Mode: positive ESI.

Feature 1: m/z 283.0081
101.0584/4, 117.0583/9, 130.0692/3, 143.0747/5, 145.0536/7, 150.9901/4, 184.9762/4, 187.0663/3, 207.0253/4, 209.9736/4, 220.9796/4, 223.9711/30 (C9H7BrNO+ (loss of C2H5NO)), 224.9778/5, 225.9700/22, 226.9725/5, 237.0022/5 (C10H10BrN2+ (loss of CH2O2)), 237.9850/3, 265.0439/4, 265.9822/100 (C11H9BrNO2+ (loss of NH3)), 266.9873/10, 267.9819/31, 283.0109/17 (C11H12BrN2O2+ (precursor))
Best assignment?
C11H12BrN2O2+; most likely C11H11BrN2O2 as [M+H]+. No structure assigned. Likely class: Indoles and derivatives. (p = 0.95). RT = 136 s.
Candidates for C11H11BrN2O2 [M+H]+, with the chance of each: 0.28 2-amino-3-(6-bromo-1H-indol-3-yl)propanoic acid, NC(Cc1c[nH]c2cc(Br)ccc12)C(=O)O | 0.23 5-Bromo-tryptophan, NC(Cc1c[nH]c2ccc(Br)cc12)C(=O)O | 0.49 something else

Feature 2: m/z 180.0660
95.0484/2, 105.0336/100 (C7H5O+ (loss of C2H5NO2)), 106.0363/10, 113.9632/1, 134.0622/2, 152.0750/1, 161.1070/1, 169.0282/1, 175.0292/1, 180.0655/17 (C9H10NO3+ (precursor))
Identity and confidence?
Composition C9H10NO3+; not identified further. Likely class: Benzene and substituted derivatives. (p = 1.00). RT = 104 s

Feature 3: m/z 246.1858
81.0737/8, 85.0276/7, 116.0578/14, 121.0653/79 (C8H9O+ (loss of C8H15N)), 132.0589/9, 135.0822/9, 142.9930/7, 147.0811/96 (C10H11O+ (loss of C6H13N)), 147.1166/8 (C11H15+ (loss of C5H9NO)), 148.0851/19, 151.0078/9, 154.0292/10, 159.0072/7, 159.0848/14, 160.0835/7, 164.1101/10, 170.0571/16, 171.0580/36, 172.8837/9, 189.0707/9, 215.1431/61 (C15H19O+ (loss of CH5N)), 246.1863/100 (C16H24NO+ (precursor))
What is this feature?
Composition C16H24NO+; not identified further. Likely class: Phenol ethers. (p = 1.00). RT = 174 s

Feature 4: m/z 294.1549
85.0685/7, 86.0964/19 (C5H12N+), 112.0416/8, 127.0357/12, 128.1051/12, 132.1014/29 (C6H14NO2+ (loss of C6H10O5)), 160.1357/8, 161.0340/6, 165.1255/7, 174.1162/13, 176.0700/7 (C10H10NO2+ (loss of C2H14O5)), 186.9905/7, 203.0553/8, 212.1288/23 (C11H18NO3+ (loss of CH6O4)), 230.1378/35 (C11H20NO4+ (loss of CH2O2 + H2O)), 248.1522/16, 258.1331/21 (C12H20NO5+ (loss of 2 H2O)), 263.2303/7, 264.2462/7, 276.1459/100 (C12H22NO6+ (loss of H2O)), 277.1501/14, 294.1527/28 (C12H24NO7+ (precursor))
What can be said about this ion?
Composition C12H24NO7+; not identified further. Likely class: Carboxylic acids and derivatives. (p = 0.99). RT = 25 s

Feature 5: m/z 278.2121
121.0650/14 (C8H9O+ (loss of C9H19NO)), 147.0802/5 (C10H11O+ (loss of C7H17NO)), 159.0800/2, 173.0963/2, 178.1231/1 (C11H16NO+ (*C(CN(C)C)c1ccc(OC)cc1)), 215.1435/8 (C15H19O+ (loss of C2H9NO)), 216.1474/1, 260.2019/41 (C17H26NO+ (loss of H2O)), 261.2058/7, 278.2123/100 (C17H28NO2+ (precursor))
Annotation?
Neutral formula C17H27NO2 ([M+H]+); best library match Venlafaxine, SMILES COc1ccc(C(CN(C)C)C2(O)CCCCC2)cc1. Belongs to Phenol ethers. RT = 179 s

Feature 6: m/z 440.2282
107.0508/3, 129.1076/1, 133.0679/4, 153.1469/1, 167.0641/1, 183.0637/1, 199.0670/1, 201.1268/6 (C14H17O+), 202.1291/1, 204.1925/1, 209.0961/2 (C15H13O+), 227.1214/1, 246.1876/2, 247.1884/1, 249.0622/1, 264.1936/2, 290.1657/1, 368.3372/1, 422.2161/13 (C22H32NO7+ (loss of H2O)), 423.2202/4, 424.2175/1, 440.2287/100 (C22H34NO8+ (precursor))
Identity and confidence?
Composition C22H34NO8+; not identified further. (p = 0.96). RT = 97 s

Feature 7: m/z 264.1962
107.0485/4, 133.0658/3 (C9H9O+ (loss of C7H17NO)), 134.0678/1, 145.0644/2 (C10H9O+ (loss of C6H17NO)), 159.0790/2, 173.0960/1, 195.0080/1, 201.1271/5 (C14H17O+ (loss of C2H9NO)), 246.1861/30 (C16H24NO+ (loss of H2O)), 247.0951/1, 247.1885/7, 264.1970/100 (C16H26NO2+ (precursor))
Which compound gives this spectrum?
[M+H]+ of Desvenlafaxine (C16H25NO2); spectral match. CN(C)CC(c1ccc(O)cc1)C1(O)CCCCC1. Compound class: Organic oxygen compounds > Organooxygen compounds. RT = 127 s

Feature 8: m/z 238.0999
115.0549/1, 117.0581/1, 130.0650/4 (C9H8N+ (loss of C4H9ClO)), 131.0728/12 (C9H9N+•), 132.0807/4 (C9H10N+ (loss of C4H7ClO)), 139.0308/15 (C8H8Cl+ (loss of C5H9NO)), 140.0345/2, 141.0274/2, 150.0230/1, 166.0423/13 (C9H9ClN+ (loss of C4H8O)), 167.0504/17 (C9H10ClN+•), 168.0525/3, 169.0466/2, 170.0529/1, 182.0372/1 (C9H9ClNO+ (loss of C4H8)), 184.0522/3 (C9H11ClNO+ (loss of C4H6)), 185.1195/1, 186.0482/1, 193.0785/2 (C12H14Cl+ (loss of CH3NO)), 196.0919/1, 220.0831/2, 238.1004/100 (C13H17ClNO+ (precursor))
What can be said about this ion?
Composition C13H17ClNO+; not identified further. (p = 1.00). RT = 141 s

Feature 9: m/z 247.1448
85.0286/6 (C4H5O2+ (loss of C10H14N2)), 115.0571/1, 117.0694/1, 118.0649/11 (C8H8N+ (loss of C6H11NO2)), 119.0687/2, 142.0682/1, 143.0724/3, 144.0411/2, 144.0821/10, 146.0596/28 (C9H8NO+ (loss of C5H11NO)), 147.0649/3, 160.0750/1, 170.0601/4 (C11H8NO+ (loss of C3H11NO)), 187.1011/2, 188.0711/100 (C11H10NO2+ (loss of C3H9N)), 189.0753/15, 247.1460/43 (C14H19N2O2+ (precursor))
Annotation?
Composition C14H19N2O2+; not identified further. Likely class: Carboxylic acids and derivatives. (p = 1.00). RT = 101 s

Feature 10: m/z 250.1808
81.0713/1, 103.9723/1, 107.0480/7, 119.0499/2, 133.0658/7 (C9H9O+ (loss of C6H15NO)), 134.0658/1, 145.0668/2, 158.0458/1, 159.0798/4, 179.9790/1, 190.0782/1, 201.1268/9 (C14H17O+ (loss of CH7NO)), 202.1440/1, 209.0959/1, 231.0117/1, 232.1329/2, 232.1703/63 (C15H22NO+ (loss of H2O)), 233.1760/11, 234.1747/1, 250.1813/100 (C15H24NO2+ (precursor))
Annotation?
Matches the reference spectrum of N,O-Didesvenlafaxine. Formula C15H23NO2, ion [M+H]+, structure CNCC(c1ccc(O)cc1)C1(O)CCCCC1. Isomers are not excluded. RT = 123 s

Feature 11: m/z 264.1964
121.0646/16 (C8H9O+ (loss of C8H17NO)), 122.0687/1, 132.0571/1, 135.0806/1, 138.1283/1 (C9H16N+ (loss of C7H10O2)), 147.0813/8 (C10H11O+ (loss of C6H15NO)), 148.0833/1, 159.0802/3, 173.0955/3, 174.0987/1, 215.1437/19 (C15H19O+ (loss of CH7NO)), 216.1474/4, 246.1860/73 (C16H24NO+ (loss of H2O)), 247.1884/12, 264.1963/100 (C16H26NO2+ (precursor))
What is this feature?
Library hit: N-Desmethylvenlafaxine; C16H25NO2; [M+H]+; C1(O)(C(CNC)c2ccc(OC)cc2)CCCCC1. Isomers are not excluded. RT = 174 s

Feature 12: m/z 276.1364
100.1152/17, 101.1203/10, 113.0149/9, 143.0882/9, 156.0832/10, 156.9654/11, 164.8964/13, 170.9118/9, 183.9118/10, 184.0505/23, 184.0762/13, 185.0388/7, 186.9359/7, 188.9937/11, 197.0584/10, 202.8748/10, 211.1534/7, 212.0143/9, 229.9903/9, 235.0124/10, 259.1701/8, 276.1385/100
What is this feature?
Unknown. RT = 79 s

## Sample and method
Organism or sample type: Homo sapiens
Mass spectrometer: maXis 4G
Preparation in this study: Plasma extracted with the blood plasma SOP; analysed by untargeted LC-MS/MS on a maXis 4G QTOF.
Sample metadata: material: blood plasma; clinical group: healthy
Data set: Nobel twin study blood plasma
Accession: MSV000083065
